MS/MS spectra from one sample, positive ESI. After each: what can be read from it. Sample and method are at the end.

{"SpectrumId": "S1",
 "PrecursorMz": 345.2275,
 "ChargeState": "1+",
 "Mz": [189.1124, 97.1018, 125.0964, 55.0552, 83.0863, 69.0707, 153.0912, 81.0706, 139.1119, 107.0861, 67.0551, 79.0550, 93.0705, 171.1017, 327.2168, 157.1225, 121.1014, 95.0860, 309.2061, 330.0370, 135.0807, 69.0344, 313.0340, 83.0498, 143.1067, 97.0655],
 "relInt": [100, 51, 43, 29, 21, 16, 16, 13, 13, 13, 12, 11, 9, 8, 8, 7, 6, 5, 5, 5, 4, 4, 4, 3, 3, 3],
 "annotation": ["C9H17O4+", "C7H13+", "C8H13O+", "C4H7+", "C6H11+", "C5H9+", "C9H13O2+", "C6H9+", "C9H15O+", "C8H11+", "C5H7+", "C6H7+", "C7H9+", "C9H15O3+", "C18H31O5+", "C9H17O2+", "C9H13+", "C7H11+", "C18H29O4+", "", "C9H11O+", "C4H5O+", "", "", "", ""]}
Interpretation: Likely formula C18H32O6 ([M+H]+, ion C18H33O6+). Estimated probability 0.98. CE 27.5.
Ranked candidates for C18H32O6 [M+H]+: O=C(O)CCCCCCCCOC(=O)CCCCCCCC(=O)O (in silico) 10%; CCCCCCC(CC(=O)O)OC(=O)CCCCCCCC(=O)O (in silico) 3%; something else 87%

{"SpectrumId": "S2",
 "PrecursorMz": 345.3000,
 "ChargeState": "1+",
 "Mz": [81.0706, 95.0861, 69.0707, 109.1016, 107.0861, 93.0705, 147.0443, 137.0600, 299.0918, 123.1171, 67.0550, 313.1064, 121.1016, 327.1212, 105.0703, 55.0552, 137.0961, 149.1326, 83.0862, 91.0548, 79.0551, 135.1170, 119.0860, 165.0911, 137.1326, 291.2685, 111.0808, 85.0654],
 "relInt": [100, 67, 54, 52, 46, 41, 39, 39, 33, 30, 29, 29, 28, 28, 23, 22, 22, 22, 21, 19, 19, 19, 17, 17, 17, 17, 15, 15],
 "annotation": ["C6H9+", "C7H11+", "C5H9+", "C8H13+", "C8H11+", "C7H9+", "", "", "", "C9H15+", "C5H7+", "", "C9H13+", "", "C8H9+", "C4H7+", "C9H13O+", "C11H17+", "C6H11+", "C7H7+", "C6H7+", "C10H15+", "C9H11+", "", "C10H17+", "C20H35O+", "C7H11O+", "C5H9O+"]}
Interpretation: The ion is C20H41O4+. Estimated probability 0.92. CE 27.5.

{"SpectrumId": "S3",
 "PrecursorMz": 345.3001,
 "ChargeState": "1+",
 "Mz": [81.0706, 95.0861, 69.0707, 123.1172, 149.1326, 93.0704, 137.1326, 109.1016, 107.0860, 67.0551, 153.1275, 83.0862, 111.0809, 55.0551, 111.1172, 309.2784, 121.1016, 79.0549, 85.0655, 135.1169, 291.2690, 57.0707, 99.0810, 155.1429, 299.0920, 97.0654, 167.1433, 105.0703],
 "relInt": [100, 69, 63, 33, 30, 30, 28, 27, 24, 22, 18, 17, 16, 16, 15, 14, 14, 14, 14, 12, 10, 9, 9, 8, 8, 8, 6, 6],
 "annotation": ["C6H9+", "C7H11+", "C5H9+", "C9H15+", "C11H17+", "C7H9+", "C10H17+", "C8H13+", "C8H11+", "C5H7+", "C10H17O+", "C6H11+", "C7H11O+", "C4H7+", "C8H15+", "C20H37O2+", "C9H13+", "C6H7+", "C5H9O+", "C10H15+", "C20H35O+", "C4H9+", "C6H11O+", "C10H19O+", "", "C6H9O+", "C11H19O+", "C8H9+"]}
Interpretation: The ion is C20H41O4+. Estimated probability 0.92. CE 27.5.

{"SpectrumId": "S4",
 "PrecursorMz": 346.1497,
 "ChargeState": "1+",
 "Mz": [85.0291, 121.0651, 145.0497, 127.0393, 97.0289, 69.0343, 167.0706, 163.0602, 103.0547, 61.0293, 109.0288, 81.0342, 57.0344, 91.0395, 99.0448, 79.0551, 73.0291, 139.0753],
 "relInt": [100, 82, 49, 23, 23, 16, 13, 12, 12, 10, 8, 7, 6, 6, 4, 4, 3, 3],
 "annotation": ["C4H5O2+", "C8H9O+", "C6H9O4+", "C6H7O3+", "C5H5O2+", "C4H5O+", "C9H11O3+", "C6H11O5+", "C8H7+", "C2H5O2+", "C6H5O2+", "C5H5O+", "C3H5O+", "C3H7O3+", "C5H7O2+", "", "", ""]}
Interpretation: Likely formula C15H20O8 ([M+NH4]+, ion C15H24NO8+). Estimated probability 1.00. CE 27.5.
Ranked candidates for C15H20O8 [M+NH4]+: 3-phenyllactyl-glucose, O=C(OC1OC(CO)C(O)C(O)C1O)C(O)Cc1ccccc1 14%; O=C(O)C(Cc1ccccc1)OC1OC(CO)C(O)C(O)C1O (in silico) 6%; O=C(O)C(COC1OC(CO)C(O)C(O)C1O)c1ccccc1 3%; something else 77%

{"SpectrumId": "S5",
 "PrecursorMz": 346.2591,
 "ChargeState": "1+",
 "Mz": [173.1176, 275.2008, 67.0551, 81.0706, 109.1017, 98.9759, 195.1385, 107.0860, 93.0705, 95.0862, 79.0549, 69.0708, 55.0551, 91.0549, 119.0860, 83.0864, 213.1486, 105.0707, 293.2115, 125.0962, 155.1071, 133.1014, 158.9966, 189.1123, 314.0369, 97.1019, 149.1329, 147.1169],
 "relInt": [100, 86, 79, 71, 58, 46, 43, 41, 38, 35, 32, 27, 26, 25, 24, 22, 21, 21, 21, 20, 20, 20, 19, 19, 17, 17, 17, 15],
 "annotation": ["C9H17O3+", "C18H27O2+", "C5H7+", "C6H9+", "C8H13+", "", "", "C8H11+", "C7H9+", "C7H11+", "C6H7+", "C5H9+", "C4H7+", "C7H7+", "C9H11+", "C6H11+", "C12H21O3+", "C8H9+", "C18H29O3+", "C8H13O+", "C9H15O2+", "C10H13+", "", "C9H17O4+", "", "C7H13+", "C11H17+", "C11H15+"]}
Interpretation: Likely formula C18H32O5 ([M+NH4]+, ion C18H36NO5+). Likely class: Fatty Acyls. Estimated probability 0.95. CE 27.5.

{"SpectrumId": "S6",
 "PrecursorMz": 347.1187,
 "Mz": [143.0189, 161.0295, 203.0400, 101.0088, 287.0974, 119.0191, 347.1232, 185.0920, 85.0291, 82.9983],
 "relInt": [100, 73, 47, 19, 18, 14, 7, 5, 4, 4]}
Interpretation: Not annotated. CE 27.5.

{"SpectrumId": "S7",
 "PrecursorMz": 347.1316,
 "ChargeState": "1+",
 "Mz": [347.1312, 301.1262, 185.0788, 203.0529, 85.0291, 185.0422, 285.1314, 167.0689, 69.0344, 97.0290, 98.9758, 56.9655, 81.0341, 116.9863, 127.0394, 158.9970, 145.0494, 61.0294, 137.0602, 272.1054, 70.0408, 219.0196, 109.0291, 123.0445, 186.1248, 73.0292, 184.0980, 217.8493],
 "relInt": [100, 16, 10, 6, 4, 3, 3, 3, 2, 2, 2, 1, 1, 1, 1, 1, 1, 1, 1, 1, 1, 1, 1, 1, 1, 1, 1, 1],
 "annotation": ["precursor", "C12H22NaO7+", "C7H14NaO4+", "C6H12NaO6+", "C4H5O2+", "C6H10NaO5+", "C12H22NaO6+", "C7H12NaO3+", "C4H5O+", "C5H5O2+", "", "", "C5H5O+", "", "C6H7O3+", "", "C6H9O4+", "C2H5O2+", "C8H9O2+", "", "", "", "C6H5O2+", "C7H7O2+", "", "", "", ""]}
Interpretation: Likely formula C13H24O9 ([M+Na]+, ion C13H24NaO9+). Estimated probability 0.96. CE 27.5.

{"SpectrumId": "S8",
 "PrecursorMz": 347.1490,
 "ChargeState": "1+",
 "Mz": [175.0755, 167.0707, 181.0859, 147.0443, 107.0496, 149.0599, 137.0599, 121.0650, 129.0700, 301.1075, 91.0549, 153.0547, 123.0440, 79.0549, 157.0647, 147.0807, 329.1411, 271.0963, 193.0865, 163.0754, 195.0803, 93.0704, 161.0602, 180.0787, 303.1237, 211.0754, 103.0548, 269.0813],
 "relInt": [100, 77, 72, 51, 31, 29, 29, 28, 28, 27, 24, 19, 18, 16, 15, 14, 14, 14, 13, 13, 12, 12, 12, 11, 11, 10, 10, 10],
 "annotation": ["C11H11O2+", "C9H11O3+", "C10H13O3+", "C9H7O2+", "C7H7O+", "C9H9O2+", "C8H9O2+", "C8H9O+", "C10H9+", "C17H17O5+", "C7H7+", "C8H9O3+", "C7H7O2+", "C6H7+", "C11H9O+", "C10H11O+", "", "C16H15O4+", "C11H13O3+", "C10H11O2+", "C14H11O+", "C7H9+", "C10H9O2+", "C10H12O3+•", "C17H19O5+", "C14H11O2+", "C8H7+", "C16H13O4+"]}
Interpretation: The ion is C19H23O6+. Estimated probability 1.00. CE 27.5.

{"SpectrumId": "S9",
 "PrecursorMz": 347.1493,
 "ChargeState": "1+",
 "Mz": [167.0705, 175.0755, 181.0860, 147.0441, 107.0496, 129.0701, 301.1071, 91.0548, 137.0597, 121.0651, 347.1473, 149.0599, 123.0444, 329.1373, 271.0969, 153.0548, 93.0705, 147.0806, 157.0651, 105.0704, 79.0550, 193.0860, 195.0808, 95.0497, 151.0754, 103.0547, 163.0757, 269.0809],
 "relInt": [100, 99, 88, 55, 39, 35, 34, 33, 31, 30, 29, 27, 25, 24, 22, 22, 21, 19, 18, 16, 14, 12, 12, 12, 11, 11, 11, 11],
 "annotation": ["C9H11O3+", "C11H11O2+", "C10H13O3+", "C9H7O2+", "C7H7O+", "C10H9+", "C17H17O5+", "C7H7+", "C8H9O2+", "C8H9O+", "precursor", "C9H9O2+", "C7H7O2+", "", "C16H15O4+", "C8H9O3+", "C7H9+", "C10H11O+", "C11H9O+", "C8H9+", "C6H7+", "C11H13O3+", "C14H11O+", "C6H7O+", "C9H11O2+", "C8H7+", "C10H11O2+", "C16H13O4+"]}
Interpretation: The ion is C19H23O6+. Estimated probability 1.00. CE 27.5.

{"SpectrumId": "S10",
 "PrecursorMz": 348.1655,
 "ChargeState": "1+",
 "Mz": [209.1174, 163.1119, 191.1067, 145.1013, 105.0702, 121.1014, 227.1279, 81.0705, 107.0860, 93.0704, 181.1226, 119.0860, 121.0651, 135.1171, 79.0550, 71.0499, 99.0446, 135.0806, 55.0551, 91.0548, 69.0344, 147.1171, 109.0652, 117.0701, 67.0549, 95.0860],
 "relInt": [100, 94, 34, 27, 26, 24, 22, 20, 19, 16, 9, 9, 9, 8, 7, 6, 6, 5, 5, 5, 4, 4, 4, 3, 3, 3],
 "annotation": ["C12H17O3+", "C11H15O+", "C12H15O2+", "C11H13+", "C8H9+", "C9H13+", "C12H19O4+", "C6H9+", "C8H11+", "C7H9+", "C11H17O2+", "C9H11+", "C8H9O+", "C10H15+", "C6H7+", "C4H7O+", "C5H7O2+", "C9H11O+", "C4H7+", "C7H7+", "C4H5O+", "", "", "", "", ""]}
Interpretation: Likely formula C15H22O8 ([M+NH4]+, ion C15H26NO8+). Estimated probability 0.95. CE 27.5.

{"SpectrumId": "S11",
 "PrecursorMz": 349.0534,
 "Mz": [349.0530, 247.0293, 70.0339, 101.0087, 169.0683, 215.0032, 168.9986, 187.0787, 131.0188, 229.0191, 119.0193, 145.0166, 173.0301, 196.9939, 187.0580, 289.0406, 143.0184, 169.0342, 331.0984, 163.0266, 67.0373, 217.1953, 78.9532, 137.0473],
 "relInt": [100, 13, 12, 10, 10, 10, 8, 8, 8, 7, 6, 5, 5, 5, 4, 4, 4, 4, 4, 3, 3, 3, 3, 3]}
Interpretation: Unknown. CE 27.5.

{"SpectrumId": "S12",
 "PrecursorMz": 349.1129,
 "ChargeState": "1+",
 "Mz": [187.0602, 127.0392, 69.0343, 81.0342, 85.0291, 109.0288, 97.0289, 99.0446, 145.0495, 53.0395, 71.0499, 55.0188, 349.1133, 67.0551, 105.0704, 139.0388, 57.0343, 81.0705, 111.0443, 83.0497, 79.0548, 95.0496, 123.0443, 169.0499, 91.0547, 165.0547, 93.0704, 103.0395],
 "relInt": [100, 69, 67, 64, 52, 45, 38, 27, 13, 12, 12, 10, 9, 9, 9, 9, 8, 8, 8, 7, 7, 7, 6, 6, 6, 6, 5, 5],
 "annotation": ["C8H11O5+", "C6H7O3+", "C4H5O+", "C5H5O+", "C4H5O2+", "C6H5O2+", "C5H5O2+", "C5H7O2+", "C6H9O4+", "C4H5+", "C4H7O+", "C3H3O+", "precursor", "C5H7+", "C8H9+", "C7H7O3+", "C3H5O+", "C6H9+", "C6H7O2+", "C5H7O+", "C6H7+", "C6H7O+", "C7H7O2+", "C8H9O4+", "C7H7+", "C9H9O3+", "C7H9+", "C4H7O3+"]}
Interpretation: The ion is C14H21O10+. Estimated probability 0.98. CE 27.5.

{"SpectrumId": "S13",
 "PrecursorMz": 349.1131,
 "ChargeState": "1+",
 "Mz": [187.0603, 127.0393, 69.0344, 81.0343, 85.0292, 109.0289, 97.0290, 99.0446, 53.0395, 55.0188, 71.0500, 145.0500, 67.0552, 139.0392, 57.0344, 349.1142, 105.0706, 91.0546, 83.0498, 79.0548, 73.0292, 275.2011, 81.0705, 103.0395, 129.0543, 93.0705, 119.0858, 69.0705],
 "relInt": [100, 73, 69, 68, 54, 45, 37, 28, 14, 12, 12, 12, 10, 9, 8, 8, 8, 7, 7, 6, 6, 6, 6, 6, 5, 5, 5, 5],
 "annotation": ["C8H11O5+", "C6H7O3+", "C4H5O+", "C5H5O+", "C4H5O2+", "C6H5O2+", "C5H5O2+", "C5H7O2+", "C4H5+", "C3H3O+", "C4H7O+", "C6H9O4+", "C5H7+", "C7H7O3+", "C3H5O+", "precursor", "C8H9+", "C7H7+", "C5H7O+", "C6H7+", "C3H5O2+", "", "C6H9+", "C4H7O3+", "C6H9O3+", "C7H9+", "C9H11+", "C5H9+"]}
Interpretation: The ion is C14H21O10+. Estimated probability 0.98. CE 27.5.

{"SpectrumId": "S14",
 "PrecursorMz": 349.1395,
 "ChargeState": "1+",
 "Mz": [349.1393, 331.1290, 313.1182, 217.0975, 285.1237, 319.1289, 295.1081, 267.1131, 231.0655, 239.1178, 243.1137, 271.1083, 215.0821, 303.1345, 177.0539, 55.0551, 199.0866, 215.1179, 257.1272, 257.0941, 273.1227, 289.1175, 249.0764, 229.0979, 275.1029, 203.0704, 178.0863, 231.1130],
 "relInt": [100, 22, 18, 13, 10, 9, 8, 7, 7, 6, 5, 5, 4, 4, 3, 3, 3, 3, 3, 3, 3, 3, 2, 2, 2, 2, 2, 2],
 "annotation": ["precursor", "C17H19N2O5+", "C17H17N2O4+", "C12H13N2O2+", "C16H17N2O3+", "C16H19N2O5+", "C17H15N2O3+", "C16H15N2O2+", "C13H11O4+", "C15H15N2O+", "C14H15N2O2+", "C15H15N2O3+", "C12H11N2O2+", "C16H19N2O4+", "", "C4H7+", "C12H11N2O+", "C13H15N2O+", "", "", "", "", "C13H13O5+", "C13H13N2O2+", "C14H15N2O4+", "C12H11O3+", "C10H12NO2+", "C13H15N2O2+"]}
Interpretation: Likely formula C17H20N2O6 ([M+H]+, ion C17H21N2O6+). Estimated probability 0.78. CE 27.5.

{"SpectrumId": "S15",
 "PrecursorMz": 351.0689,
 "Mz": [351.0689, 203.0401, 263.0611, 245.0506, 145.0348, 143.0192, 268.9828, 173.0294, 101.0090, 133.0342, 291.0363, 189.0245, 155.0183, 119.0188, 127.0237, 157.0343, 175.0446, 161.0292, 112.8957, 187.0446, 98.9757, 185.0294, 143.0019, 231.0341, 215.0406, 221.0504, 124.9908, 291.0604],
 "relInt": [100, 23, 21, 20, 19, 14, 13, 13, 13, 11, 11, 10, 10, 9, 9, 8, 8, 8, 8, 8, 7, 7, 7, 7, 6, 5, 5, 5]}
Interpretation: Not annotated. CE 27.5.

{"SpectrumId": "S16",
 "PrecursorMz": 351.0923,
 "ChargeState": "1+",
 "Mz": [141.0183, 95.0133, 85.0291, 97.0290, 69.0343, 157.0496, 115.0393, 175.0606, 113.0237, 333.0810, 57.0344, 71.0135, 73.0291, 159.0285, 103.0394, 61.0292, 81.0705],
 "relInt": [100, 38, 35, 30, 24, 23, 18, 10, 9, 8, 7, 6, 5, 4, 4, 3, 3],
 "annotation": ["C6H5O4+", "C5H3O2+", "C4H5O2+", "C5H5O2+", "C4H5O+", "C7H9O4+", "C5H7O3+", "C7H11O5+", "C5H5O3+", "", "C3H5O+", "C3H3O2+", "C3H5O2+", "C6H7O5+", "", "", ""]}
Interpretation: Ion formula probably C13H19O11+. Estimated probability 0.74. CE 27.5.

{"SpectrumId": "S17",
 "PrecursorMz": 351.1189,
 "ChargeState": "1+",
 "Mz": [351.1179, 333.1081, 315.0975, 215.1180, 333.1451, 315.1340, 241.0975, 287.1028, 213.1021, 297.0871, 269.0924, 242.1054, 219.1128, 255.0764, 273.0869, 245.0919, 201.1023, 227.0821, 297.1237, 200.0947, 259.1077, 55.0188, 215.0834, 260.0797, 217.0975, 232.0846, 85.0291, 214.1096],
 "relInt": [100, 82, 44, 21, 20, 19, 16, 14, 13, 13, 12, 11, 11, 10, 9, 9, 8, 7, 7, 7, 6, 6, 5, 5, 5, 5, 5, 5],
 "annotation": ["precursor", "C16H17N2O6+", "C16H15N2O5+", "C13H15N2O+", "", "", "C14H13N2O2+", "C15H15N2O4+", "C13H13N2O+", "C16H13N2O4+", "C15H13N2O3+", "C14H14N2O2+•", "C12H15N2O2+", "C14H11N2O3+", "C14H13N2O4+", "C13H13N2O3+", "C12H13N2O+", "C13H11N2O2+", "", "", "C14H15N2O3+", "C3H3O+", "", "", "C12H13N2O2+", "", "C4H5O2+", ""]}
Interpretation: Likely formula C16H18N2O7 ([M+H]+, ion C16H19N2O7+). Estimated probability 0.85. CE 27.5.

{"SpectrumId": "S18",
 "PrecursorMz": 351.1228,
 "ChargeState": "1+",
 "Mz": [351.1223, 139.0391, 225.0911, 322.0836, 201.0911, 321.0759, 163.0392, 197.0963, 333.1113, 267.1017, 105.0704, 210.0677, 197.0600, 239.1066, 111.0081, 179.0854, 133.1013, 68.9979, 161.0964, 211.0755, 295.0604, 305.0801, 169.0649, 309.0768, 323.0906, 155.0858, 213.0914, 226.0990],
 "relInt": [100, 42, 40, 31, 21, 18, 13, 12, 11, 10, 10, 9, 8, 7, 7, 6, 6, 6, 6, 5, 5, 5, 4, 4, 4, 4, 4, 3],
 "annotation": ["precursor", "C7H7O3+", "C15H13O2+", "C19H14O5+•", "C13H13O2+", "C19H13O5+", "C9H7O3+", "C14H13O+", "", "C17H15O3+", "C8H9+", "C14H10O2+•", "C13H9O2+", "C16H15O2+", "C5H3O3+", "C14H11+", "C10H13+", "C3HO2+", "C11H13O+", "C14H11O2+", "C17H11O5+", "", "C12H9O+", "C18H13O5+", "", "C12H11+", "C14H13O2+", ""]}
Interpretation: The ion is C21H19O5+. Estimated probability 0.99. CE 27.5.

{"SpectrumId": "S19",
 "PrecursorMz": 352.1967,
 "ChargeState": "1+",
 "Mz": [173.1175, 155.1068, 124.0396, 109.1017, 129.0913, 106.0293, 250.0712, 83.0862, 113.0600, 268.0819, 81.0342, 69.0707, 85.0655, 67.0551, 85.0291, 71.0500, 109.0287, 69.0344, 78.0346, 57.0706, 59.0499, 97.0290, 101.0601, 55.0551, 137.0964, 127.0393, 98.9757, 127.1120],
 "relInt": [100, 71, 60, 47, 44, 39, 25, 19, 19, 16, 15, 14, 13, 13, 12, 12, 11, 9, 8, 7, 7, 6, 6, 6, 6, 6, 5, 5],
 "annotation": ["C9H17O3+", "C9H15O2+", "", "C8H13+", "C7H13O2+", "", "", "C6H11+", "C6H9O2+", "", "C5H5O+", "C5H9+", "C5H9O+", "C5H7+", "C4H5O2+", "C4H7O+", "C6H5O2+", "C4H5O+", "", "C4H9+", "C3H7O+", "C5H5O2+", "C5H9O2+", "C4H7+", "C9H13O+", "C6H7O3+", "", "C8H15O+"]}
Interpretation: The ion is C15H30NO8+. Estimated probability 0.99. CE 27.5.

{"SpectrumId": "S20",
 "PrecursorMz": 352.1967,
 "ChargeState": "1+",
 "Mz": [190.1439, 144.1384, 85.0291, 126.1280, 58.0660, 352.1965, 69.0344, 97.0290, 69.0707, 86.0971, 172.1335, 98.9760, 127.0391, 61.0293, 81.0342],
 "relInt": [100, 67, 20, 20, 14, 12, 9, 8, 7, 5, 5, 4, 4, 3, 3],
 "annotation": ["C9H20NO3+", "C8H18NO+", "C4H5O2+", "C8H16N+", "C3H8N+", "precursor", "C4H5O+", "C5H5O2+", "C5H9+", "C5H12N+", "C9H18NO2+", "", "", "", ""]}
Interpretation: Likely formula C15H29NO8 ([M+H]+, ion C15H30NO8+). Estimated probability 0.99. CE 27.5.

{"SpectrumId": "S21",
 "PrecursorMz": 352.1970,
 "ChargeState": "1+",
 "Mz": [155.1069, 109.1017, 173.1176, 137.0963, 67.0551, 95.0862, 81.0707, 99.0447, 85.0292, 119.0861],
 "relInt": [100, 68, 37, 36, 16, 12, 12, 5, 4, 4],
 "annotation": ["C9H15O2+", "C8H13+", "C9H17O3+", "C9H13O+", "C5H7+", "C7H11+", "C6H9+", "", "C4H5O2+", "C9H11+"]}
Interpretation: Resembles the [M+NH4]+ spectrum of [(2S,3R,4S,5S,6R)-3,4,5-trihydroxy-6-(hydroxymethyl)oxan-2-yl] (2E,6E)-8-hydroxy-2,6-dimethylocta-2,6-dienoate (CC(=CCO)CCC=C(C)C(=O)OC1OC(CO)C(O)C(O)C1O, m/z 364.1966); the precursor differs by -C. Formula C15H26O8, [M+NH4]+. The link is tentative. CE 27.5.

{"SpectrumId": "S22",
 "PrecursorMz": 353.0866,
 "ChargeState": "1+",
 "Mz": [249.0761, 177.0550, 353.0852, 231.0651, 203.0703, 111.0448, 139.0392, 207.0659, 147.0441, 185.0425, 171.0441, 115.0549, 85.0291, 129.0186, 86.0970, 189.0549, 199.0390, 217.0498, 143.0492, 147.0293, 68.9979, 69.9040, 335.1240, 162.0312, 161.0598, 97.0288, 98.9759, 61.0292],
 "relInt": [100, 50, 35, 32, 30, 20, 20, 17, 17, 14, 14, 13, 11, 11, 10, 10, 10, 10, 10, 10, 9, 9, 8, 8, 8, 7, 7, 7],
 "annotation": ["C13H13O5+", "C10H9O3+", "precursor", "C13H11O4+", "C12H11O3+", "C6H7O2+", "C7H7O3+", "C11H11O4+", "C9H7O2+", "", "C11H7O2+", "C9H7+", "C4H5O2+", "C5H5O4+", "", "C11H9O3+", "C12H7O3+", "C12H9O4+", "C10H7O+", "C5H7O5+", "C3HO2+", "", "", "", "C10H9O2+", "C5H5O2+", "", "C2H5O2+"]}
Interpretation: Best formula C16H16O9 as [M+H]+; not identified further. CE 27.5.

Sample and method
Species named by the depositors: Camellia sinensis
Mass spectrometer: Q Exactive
Dataset: Reference metabolome of Camellia sinensis, several tissues, redundant spectra removed
